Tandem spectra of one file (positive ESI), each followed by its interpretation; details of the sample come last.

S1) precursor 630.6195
strong (>30%): 264.267 [C18H34N+]
medium (5-30%): 252.266 282.281 [C18H36NO+]
weak (<5%): 77.036 252.300 265.265 349.333 382.662 600.586 612.633
Best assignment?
ceramide; Cer 18:1;O2/24:1; C42H81NO3; [M+H-H2O]+. Double-bond positions are not determined. RT = 7.7 min

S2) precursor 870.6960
strong (>30%): 184.074 [C5H15NO4P+] 870.690 [C50H97NO8P+ (precursor)]
medium (5-30%): 86.095 184.142
weak (<5%): 86.121 145.129 158.970 210.227 433.798 467.763 630.896 666.041 832.760
Identity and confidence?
Level 3: PC 42:2 | C50H96NO8P | [M+H]+. Sum composition; the individual chains are not resolved. RT = 7.7 min

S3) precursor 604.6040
strong (>30%): 264.268 [C18H34N+]
medium (5-30%): 135.114 236.224 250.253 [C17H32N+] 252.261 254.251 265.274 268.271 282.282 604.612
weak (<5%): 45.049 57.989 69.076 78.089 164.146 178.937 216.922 221.218 254.321 264.794 265.318 266.292 331.997 364.348 388.270 393.690 432.481 447.129 574.584 586.589
Which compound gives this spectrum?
[M+H-H2O]+ of Cer 18:1;O2/22:0, C40H79NO3 (rule-based lipid annotation). Double-bond positions are not determined. RT = 7.8 min

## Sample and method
Organism or sample type: Canis lupus familiaris
Material: duodenum contents (pooled)
Method: LC-QTOF CSH column, positive mode, MS/MS
Title: Metabolomics Workbench ST000328 - GNPS - Primary metabolites at different points along dog gastrointestinal tract (CSH chromatography)
